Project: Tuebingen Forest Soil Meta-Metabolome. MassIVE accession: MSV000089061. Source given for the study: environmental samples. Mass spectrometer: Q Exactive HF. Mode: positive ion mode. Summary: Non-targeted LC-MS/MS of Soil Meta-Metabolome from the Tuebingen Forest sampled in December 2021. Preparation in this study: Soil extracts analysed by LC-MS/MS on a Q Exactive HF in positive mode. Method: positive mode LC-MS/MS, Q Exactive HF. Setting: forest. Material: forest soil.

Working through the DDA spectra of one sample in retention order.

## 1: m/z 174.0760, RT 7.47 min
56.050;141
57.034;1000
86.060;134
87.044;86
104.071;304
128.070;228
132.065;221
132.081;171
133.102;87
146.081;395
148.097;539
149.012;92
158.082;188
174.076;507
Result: Composition C7H12NO4+; not identified further.
Assigned peaks: 174.076 C7H12NO4+ (precursor) | 146.081 C6H12NO3+ (CO lost) | 132.065 C5H10NO3+ (C2H2O lost) | 128.070 C6H10NO2+ (CH2O2 lost) | 104.071 C4H10NO2+ (C3H2O2 lost) | 87.044 C4H7O2+ (C3H5NO2 lost) | 86.060 C4H8NO+ (C3H4O3 lost) | 57.034 C3H5O+ | 56.050 C3H6N+

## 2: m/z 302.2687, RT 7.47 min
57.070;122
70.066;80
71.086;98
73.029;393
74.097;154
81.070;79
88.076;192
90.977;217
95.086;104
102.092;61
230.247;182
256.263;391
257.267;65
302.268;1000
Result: Composition C17H36NO3+; not identified further.
Assigned peaks: 302.268 C17H36NO3+ (precursor) | 102.092 C5H12NO+ | 95.086 C7H11+ | 88.076 C4H10NO+ | 81.070 C6H9+ | 74.097 C4H12N+ | 73.029 C3H5O2+ | 71.086 C5H11+ | 70.066 C4H8N+ | 57.070 C4H9+

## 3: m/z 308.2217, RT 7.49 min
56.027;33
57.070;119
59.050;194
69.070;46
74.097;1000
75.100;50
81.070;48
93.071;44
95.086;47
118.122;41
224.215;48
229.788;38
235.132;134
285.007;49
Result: Composition C18H30NO3+; not identified further.
Assigned peaks: 118.122 C6H16NO+ | 95.086 C7H11+ | 93.071 C7H9+ | 81.070 C6H9+ | 74.097 C4H12N+ | 69.070 C5H9+ | 59.050 C3H7O+ | 57.070 C4H9+

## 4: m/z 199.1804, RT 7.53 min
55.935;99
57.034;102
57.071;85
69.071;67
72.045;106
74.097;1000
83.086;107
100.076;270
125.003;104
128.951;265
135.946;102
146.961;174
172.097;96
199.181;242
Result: Ion C11H23N2O+, likely [M+H]+ of C11H22N2O; structure open.
Possible structures for C11H22N2O [M+H]+ (probability): 3-cyclohexyl-1,1-diethylurea, CCN(CC)C(=O)NC1CCCCC1: 45% | something else: 55%
Assigned peaks: 199.181 C11H23N2O+ (precursor) | 100.076 C5H10NO+ (C6H13N lost) | 83.086 C6H11+ | 74.097 C4H12N+ | 72.045 C3H6NO+ | 69.071 C5H9+ | 57.071 C4H9+ | 57.034 C3H5O+

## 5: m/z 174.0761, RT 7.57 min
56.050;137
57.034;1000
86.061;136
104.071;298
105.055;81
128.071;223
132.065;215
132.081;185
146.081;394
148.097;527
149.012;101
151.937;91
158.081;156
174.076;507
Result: Composition C7H12NO4+; not identified further.
Assigned peaks: 174.076 C7H12NO4+ (precursor) | 146.081 C6H12NO3+ (CO lost) | 132.065 C5H10NO3+ (C2H2O lost) | 128.071 C6H10NO2+ (CH2O2 lost) | 105.055 C4H9O3+ (C3H3NO lost) | 104.071 C4H10NO2+ (C3H2O2 lost) | 86.061 C4H8NO+ (C3H4O3 lost) | 57.034 C3H5O+ | 56.050 C3H6N+

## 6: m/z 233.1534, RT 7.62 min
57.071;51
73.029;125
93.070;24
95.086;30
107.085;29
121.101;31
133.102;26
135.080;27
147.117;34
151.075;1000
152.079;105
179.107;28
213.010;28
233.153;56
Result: Composition C15H21O2+; not identified further.
Assigned peaks: 233.153 C15H21O2+ (precursor) | 151.075 C9H11O2+ (C6H10 lost) | 73.029 C3H5O2+ | 57.071 C4H9+

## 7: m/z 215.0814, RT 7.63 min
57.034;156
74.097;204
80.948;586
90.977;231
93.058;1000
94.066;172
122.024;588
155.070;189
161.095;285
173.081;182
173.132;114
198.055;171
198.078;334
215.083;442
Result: Ion C12H11N2O2+, likely [M+H]+ of C12H10N2O2; structure open.
Assigned peaks: 215.083 C12H11N2O2+ (precursor) | 198.078 C12H10N2O+• | 198.055 C12H8NO2+ (NH3 lost) | 122.024 C6H4NO2+ (C6H7N lost) | 94.066 C6H8N+ | 93.058 C6H7N+• | 57.034 C3H5O+

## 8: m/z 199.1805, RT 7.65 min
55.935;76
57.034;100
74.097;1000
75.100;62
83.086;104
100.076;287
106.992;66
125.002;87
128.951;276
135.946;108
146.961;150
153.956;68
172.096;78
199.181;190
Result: Ion C11H23N2O+, likely [M+H]+ of C11H22N2O; structure open.
Possible structures for C11H22N2O [M+H]+ (probability): 3-cyclohexyl-1,1-diethylurea, CCN(CC)C(=O)NC1CCCCC1: 45% | something else: 55%
Assigned peaks: 199.181 C11H23N2O+ (precursor) | 100.076 C5H10NO+ (C6H13N lost) | 83.086 C6H11+ | 74.097 C4H12N+ | 57.034 C3H5O+

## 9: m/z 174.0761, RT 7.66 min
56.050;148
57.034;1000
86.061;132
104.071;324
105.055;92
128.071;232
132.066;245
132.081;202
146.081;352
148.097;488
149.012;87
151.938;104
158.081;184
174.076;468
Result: Composition C7H12NO4+; not identified further.
Assigned peaks: 174.076 C7H12NO4+ (precursor) | 146.081 C6H12NO3+ (CO lost) | 132.066 C5H10NO3+ (C2H2O lost) | 128.071 C6H10NO2+ (CH2O2 lost) | 105.055 C4H9O3+ (C3H3NO lost) | 104.071 C4H10NO2+ (C3H2O2 lost) | 86.061 C4H8NO+ (C3H4O3 lost) | 57.034 C3H5O+ | 56.050 C3H6N+

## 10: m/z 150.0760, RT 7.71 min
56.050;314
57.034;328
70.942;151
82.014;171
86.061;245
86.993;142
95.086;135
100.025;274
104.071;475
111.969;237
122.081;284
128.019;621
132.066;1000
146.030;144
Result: Ion C5H12NO4+, likely [M+H]+ of C5H11NO4; structure open.
Assigned peaks: 132.066 C5H10NO3+ (H2O lost) | 122.081 C4H12NO3+ (CO lost) | 104.071 C4H10NO2+ (CH2O2 lost) | 86.061 C4H8NO+ (CH2O2 + H2O lost) | 57.034 C3H5O+ (C2H7NO3 lost) | 56.050 C3H6N+ (C2H6O4 lost)

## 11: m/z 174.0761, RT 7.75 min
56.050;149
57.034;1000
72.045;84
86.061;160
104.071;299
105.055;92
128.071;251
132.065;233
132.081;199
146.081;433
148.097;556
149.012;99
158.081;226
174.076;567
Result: Composition C7H12NO4+; not identified further.
Assigned peaks: 174.076 C7H12NO4+ (precursor) | 146.081 C6H12NO3+ (CO lost) | 132.065 C5H10NO3+ (C2H2O lost) | 128.071 C6H10NO2+ (CH2O2 lost) | 105.055 C4H9O3+ (C3H3NO lost) | 104.071 C4H10NO2+ (C3H2O2 lost) | 86.061 C4H8NO+ (C3H4O3 lost) | 72.045 C3H6NO+ | 57.034 C3H5O+ | 56.050 C3H6N+

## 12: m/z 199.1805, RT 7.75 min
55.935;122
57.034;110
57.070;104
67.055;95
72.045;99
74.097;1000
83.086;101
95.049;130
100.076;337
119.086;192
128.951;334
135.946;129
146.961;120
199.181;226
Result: Ion C11H23N2O+, likely [M+H]+ of C11H22N2O; structure open.
Possible structures for C11H22N2O [M+H]+ (probability): 3-cyclohexyl-1,1-diethylurea, CCN(CC)C(=O)NC1CCCCC1: 45% | something else: 55%
Assigned peaks: 199.181 C11H23N2O+ (precursor) | 100.076 C5H10NO+ (C6H13N lost) | 95.049 C6H7O+ | 83.086 C6H11+ | 74.097 C4H12N+ | 72.045 C3H6NO+ | 67.055 C5H7+ | 57.070 C4H9+ | 57.034 C3H5O+

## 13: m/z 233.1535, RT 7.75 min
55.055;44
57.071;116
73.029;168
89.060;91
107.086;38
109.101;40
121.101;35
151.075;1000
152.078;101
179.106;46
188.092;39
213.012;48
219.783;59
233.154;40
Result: Composition C15H21O2+; not identified further.
Assigned peaks: 233.154 C15H21O2+ (precursor) | 179.106 C11H15O2+ (C4H6 lost) | 151.075 C9H11O2+ (C6H10 lost) | 109.101 C8H13+ | 73.029 C3H5O2+ | 57.071 C4H9+ | 55.055 C4H7+

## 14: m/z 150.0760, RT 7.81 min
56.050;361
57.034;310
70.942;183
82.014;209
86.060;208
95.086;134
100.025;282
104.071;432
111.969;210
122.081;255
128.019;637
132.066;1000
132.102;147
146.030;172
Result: Ion C5H12NO4+, likely [M+H]+ of C5H11NO4; structure open.
Assigned peaks: 132.066 C5H10NO3+ (H2O lost) | 122.081 C4H12NO3+ (CO lost) | 104.071 C4H10NO2+ (CH2O2 lost) | 86.060 C4H8NO+ (CH2O2 + H2O lost) | 57.034 C3H5O+ (C2H7NO3 lost) | 56.050 C3H6N+ (C2H6O4 lost)

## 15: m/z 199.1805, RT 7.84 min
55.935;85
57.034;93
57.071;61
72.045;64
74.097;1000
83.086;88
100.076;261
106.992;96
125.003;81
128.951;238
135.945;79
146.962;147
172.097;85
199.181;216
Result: Ion C11H23N2O+, likely [M+H]+ of C11H22N2O; structure open.
Possible structures for C11H22N2O [M+H]+ (probability): 3-cyclohexyl-1,1-diethylurea, CCN(CC)C(=O)NC1CCCCC1: 45% | something else: 55%
Assigned peaks: 199.181 C11H23N2O+ (precursor) | 100.076 C5H10NO+ (C6H13N lost) | 83.086 C6H11+ | 74.097 C4H12N+ | 72.045 C3H6NO+ | 57.071 C4H9+ | 57.034 C3H5O+

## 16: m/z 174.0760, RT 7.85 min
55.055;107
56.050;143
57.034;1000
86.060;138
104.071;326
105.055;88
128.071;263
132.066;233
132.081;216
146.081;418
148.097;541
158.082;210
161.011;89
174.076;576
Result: Composition C7H12NO4+; not identified further.
Assigned peaks: 174.076 C7H12NO4+ (precursor) | 146.081 C6H12NO3+ (CO lost) | 132.066 C5H10NO3+ (C2H2O lost) | 128.071 C6H10NO2+ (CH2O2 lost) | 105.055 C4H9O3+ (C3H3NO lost) | 104.071 C4H10NO2+ (C3H2O2 lost) | 86.060 C4H8NO+ (C3H4O3 lost) | 57.034 C3H5O+ | 56.050 C3H6N+ | 55.055 C4H7+

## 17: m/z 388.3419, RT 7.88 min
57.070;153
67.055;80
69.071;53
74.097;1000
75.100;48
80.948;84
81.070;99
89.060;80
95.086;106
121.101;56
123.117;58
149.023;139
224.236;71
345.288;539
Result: Composition C22H46NO4+; not identified further.
Assigned peaks: 123.117 C9H15+ | 121.101 C9H13+ | 95.086 C7H11+ | 81.070 C6H9+ | 69.071 C5H9+ | 67.055 C5H7+ | 57.070 C4H9+

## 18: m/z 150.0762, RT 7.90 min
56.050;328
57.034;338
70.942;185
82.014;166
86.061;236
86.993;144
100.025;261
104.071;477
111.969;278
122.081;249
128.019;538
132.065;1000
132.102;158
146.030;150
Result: Ion C5H12NO4+, likely [M+H]+ of C5H11NO4; structure open.
Assigned peaks: 132.065 C5H10NO3+ (H2O lost) | 122.081 C4H12NO3+ (CO lost) | 104.071 C4H10NO2+ (CH2O2 lost) | 86.061 C4H8NO+ (CH2O2 + H2O lost) | 57.034 C3H5O+ (C2H7NO3 lost) | 56.050 C3H6N+ (C2H6O4 lost)

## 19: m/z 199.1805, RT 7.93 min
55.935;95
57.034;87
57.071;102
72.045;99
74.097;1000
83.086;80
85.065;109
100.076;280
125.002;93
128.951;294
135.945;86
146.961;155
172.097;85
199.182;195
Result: Ion C11H23N2O+, likely [M+H]+ of C11H22N2O; structure open. Likely class: Organic carbonic acids and derivatives.
Possible structures for C11H22N2O [M+H]+ (probability): 3-cyclohexyl-1,1-diethylurea, CCN(CC)C(=O)NC1CCCCC1: 45% | something else: 55%
Assigned peaks: 199.182 C11H23N2O+ (precursor) | 100.076 C5H10NO+ (C6H13N lost) | 85.065 C5H9O+ | 83.086 C6H11+ | 74.097 C4H12N+ | 72.045 C3H6NO+ | 57.071 C4H9+ | 57.034 C3H5O+

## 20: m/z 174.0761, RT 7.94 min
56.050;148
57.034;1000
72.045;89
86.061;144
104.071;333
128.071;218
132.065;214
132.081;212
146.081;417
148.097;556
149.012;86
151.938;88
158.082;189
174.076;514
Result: Composition C7H12NO4+; not identified further.
Assigned peaks: 174.076 C7H12NO4+ (precursor) | 146.081 C6H12NO3+ (CO lost) | 132.065 C5H10NO3+ (C2H2O lost) | 128.071 C6H10NO2+ (CH2O2 lost) | 104.071 C4H10NO2+ (C3H2O2 lost) | 86.061 C4H8NO+ (C3H4O3 lost) | 72.045 C3H6NO+ | 57.034 C3H5O+ | 56.050 C3H6N+

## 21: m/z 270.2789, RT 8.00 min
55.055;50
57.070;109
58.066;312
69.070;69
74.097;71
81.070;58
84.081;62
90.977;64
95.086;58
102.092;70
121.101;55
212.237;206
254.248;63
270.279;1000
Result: Composition C17H36NO+; not identified further.
Assigned peaks: 270.279 C17H36NO+ (precursor) | 254.248 C16H32NO+ (CH4 lost) | 212.237 C14H30N+ (C3H6O lost) | 121.101 C9H13+ | 102.092 C5H12NO+ | 95.086 C7H11+ | 84.081 C5H10N+ | 81.070 C6H9+ | 74.097 C4H12N+ | 69.070 C5H9+ | 58.066 C3H8N+ | 57.070 C4H9+ | 55.055 C4H7+

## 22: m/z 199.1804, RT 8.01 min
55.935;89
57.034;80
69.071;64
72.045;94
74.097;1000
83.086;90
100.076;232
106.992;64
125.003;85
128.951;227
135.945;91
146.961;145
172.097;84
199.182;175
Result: Ion C11H23N2O+, likely [M+H]+ of C11H22N2O; structure open. Likely class: Organic carbonic acids and derivatives.
Possible structures for C11H22N2O [M+H]+ (probability): 3-cyclohexyl-1,1-diethylurea, CCN(CC)C(=O)NC1CCCCC1: 45% | something else: 55%
Assigned peaks: 199.182 C11H23N2O+ (precursor) | 100.076 C5H10NO+ (C6H13N lost) | 83.086 C6H11+ | 74.097 C4H12N+ | 72.045 C3H6NO+ | 69.071 C5H9+ | 57.034 C3H5O+

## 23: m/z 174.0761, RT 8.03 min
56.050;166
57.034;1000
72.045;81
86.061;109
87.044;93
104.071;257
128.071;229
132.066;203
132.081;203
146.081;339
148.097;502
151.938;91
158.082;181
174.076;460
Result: Composition C7H12NO4+; not identified further.
Assigned peaks: 174.076 C7H12NO4+ (precursor) | 146.081 C6H12NO3+ (CO lost) | 132.066 C5H10NO3+ (C2H2O lost) | 128.071 C6H10NO2+ (CH2O2 lost) | 104.071 C4H10NO2+ (C3H2O2 lost) | 87.044 C4H7O2+ (C3H5NO2 lost) | 86.061 C4H8NO+ (C3H4O3 lost) | 72.045 C3H6NO+ | 57.034 C3H5O+ | 56.050 C3H6N+

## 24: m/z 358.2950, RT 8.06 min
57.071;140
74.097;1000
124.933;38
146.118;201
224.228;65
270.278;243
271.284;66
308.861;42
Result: Composition C20H40NO4+; not identified further.
Assigned peaks: 146.118 C7H16NO2+ | 74.097 C4H12N+ | 57.071 C4H9+

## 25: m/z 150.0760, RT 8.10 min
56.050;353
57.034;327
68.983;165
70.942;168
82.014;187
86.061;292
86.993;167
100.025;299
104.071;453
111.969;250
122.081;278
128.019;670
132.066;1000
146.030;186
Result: Ion C5H12NO4+, likely [M+H]+ of C5H11NO4; structure open.
Assigned peaks: 132.066 C5H10NO3+ (H2O lost) | 122.081 C4H12NO3+ (CO lost) | 104.071 C4H10NO2+ (CH2O2 lost) | 86.061 C4H8NO+ (CH2O2 + H2O lost) | 57.034 C3H5O+ (C2H7NO3 lost) | 56.050 C3H6N+ (C2H6O4 lost)

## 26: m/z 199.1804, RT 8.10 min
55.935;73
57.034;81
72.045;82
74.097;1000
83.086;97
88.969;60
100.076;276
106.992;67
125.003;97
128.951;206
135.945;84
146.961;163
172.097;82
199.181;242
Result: Ion C11H23N2O+, likely [M+H]+ of C11H22N2O; structure open.
Possible structures for C11H22N2O [M+H]+ (probability): 3-cyclohexyl-1,1-diethylurea, CCN(CC)C(=O)NC1CCCCC1: 45% | something else: 55%
Assigned peaks: 199.181 C11H23N2O+ (precursor) | 100.076 C5H10NO+ (C6H13N lost) | 83.086 C6H11+ | 74.097 C4H12N+ | 72.045 C3H6NO+ | 57.034 C3H5O+

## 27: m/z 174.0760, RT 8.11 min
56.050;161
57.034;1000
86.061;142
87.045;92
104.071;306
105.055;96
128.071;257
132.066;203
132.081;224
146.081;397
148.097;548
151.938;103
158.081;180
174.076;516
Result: Composition C7H12NO4+; not identified further.
Assigned peaks: 174.076 C7H12NO4+ (precursor) | 146.081 C6H12NO3+ (CO lost) | 132.066 C5H10NO3+ (C2H2O lost) | 128.071 C6H10NO2+ (CH2O2 lost) | 105.055 C4H9O3+ (C3H3NO lost) | 104.071 C4H10NO2+ (C3H2O2 lost) | 87.045 C4H7O2+ (C3H5NO2 lost) | 86.061 C4H8NO+ (C3H4O3 lost) | 57.034 C3H5O+ | 56.050 C3H6N+

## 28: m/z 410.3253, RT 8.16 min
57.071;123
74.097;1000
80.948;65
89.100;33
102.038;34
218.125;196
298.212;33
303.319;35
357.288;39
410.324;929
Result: Composition C22H45NNaO4+; not identified further. Another ion of the same compound would help confirm this.
Assigned peaks: 410.324 C22H45NNaO4+ (precursor) | 74.097 C4H12N+ | 57.071 C4H9+

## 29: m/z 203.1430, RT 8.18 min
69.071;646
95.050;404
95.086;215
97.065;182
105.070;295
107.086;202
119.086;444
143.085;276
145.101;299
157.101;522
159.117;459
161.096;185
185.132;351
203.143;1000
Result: Composition C14H19O+; not identified further.
Assigned peaks: 203.143 C14H19O+ (precursor) | 185.132 C14H17+ (H2O lost) | 161.096 C11H13O+ (C3H6 lost) | 159.117 C12H15+ (C2H4O lost) | 157.101 C12H13+ (C2H6O lost) | 145.101 C11H13+ (C3H6O lost) | 143.085 C11H11+ (C3H8O lost) | 119.086 C9H11+ (C5H8O lost) | 107.086 C8H11+ (C6H8O lost) | 105.070 C8H9+ (C6H10O lost) | 97.065 C6H9O+ | 95.086 C7H11+ | 95.050 C6H7O+ | 69.071 C5H9+

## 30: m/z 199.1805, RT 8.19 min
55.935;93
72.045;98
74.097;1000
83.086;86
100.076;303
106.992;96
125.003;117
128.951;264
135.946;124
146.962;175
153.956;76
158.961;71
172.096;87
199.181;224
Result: Ion C11H23N2O+, likely [M+H]+ of C11H22N2O; structure open.
Possible structures for C11H22N2O [M+H]+ (probability): 3-cyclohexyl-1,1-diethylurea, CCN(CC)C(=O)NC1CCCCC1: 45% | something else: 55%
Assigned peaks: 199.181 C11H23N2O+ (precursor) | 100.076 C5H10NO+ (C6H13N lost) | 83.086 C6H11+ | 74.097 C4H12N+ | 72.045 C3H6NO+

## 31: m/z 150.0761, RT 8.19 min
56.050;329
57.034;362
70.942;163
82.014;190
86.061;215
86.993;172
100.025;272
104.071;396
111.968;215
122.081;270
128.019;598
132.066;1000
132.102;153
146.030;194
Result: Ion C5H12NO4+, likely [M+H]+ of C5H11NO4; structure open.
Assigned peaks: 132.066 C5H10NO3+ (H2O lost) | 122.081 C4H12NO3+ (CO lost) | 104.071 C4H10NO2+ (CH2O2 lost) | 86.061 C4H8NO+ (CH2O2 + H2O lost) | 57.034 C3H5O+ (C2H7NO3 lost) | 56.050 C3H6N+ (C2H6O4 lost)

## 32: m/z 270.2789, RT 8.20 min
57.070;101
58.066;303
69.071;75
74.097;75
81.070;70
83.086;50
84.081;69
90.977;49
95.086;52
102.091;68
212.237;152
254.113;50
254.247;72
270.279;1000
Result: Composition C17H36NO+; not identified further.
Possible structures for C17H32O [M+NH4]+ (probability): heptadec-9-en-2-one, CCCCCCCC=CCCCCCCC(C)=O: 11% | something else: 89%
Assigned peaks: 270.279 C17H36NO+ (precursor) | 102.091 C5H12NO+ | 95.086 C7H11+ | 84.081 C5H10N+ | 83.086 C6H11+ | 81.070 C6H9+ | 74.097 C4H12N+ | 69.071 C5H9+ | 58.066 C3H8N+ | 57.070 C4H9+

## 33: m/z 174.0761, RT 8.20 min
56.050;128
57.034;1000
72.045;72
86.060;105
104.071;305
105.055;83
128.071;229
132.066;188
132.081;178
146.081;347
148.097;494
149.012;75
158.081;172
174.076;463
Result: Composition C7H12NO4+; not identified further.
Assigned peaks: 174.076 C7H12NO4+ (precursor) | 146.081 C6H12NO3+ (CO lost) | 132.066 C5H10NO3+ (C2H2O lost) | 128.071 C6H10NO2+ (CH2O2 lost) | 105.055 C4H9O3+ (C3H3NO lost) | 104.071 C4H10NO2+ (C3H2O2 lost) | 86.060 C4H8NO+ (C3H4O3 lost) | 72.045 C3H6NO+ | 57.034 C3H5O+ | 56.050 C3H6N+
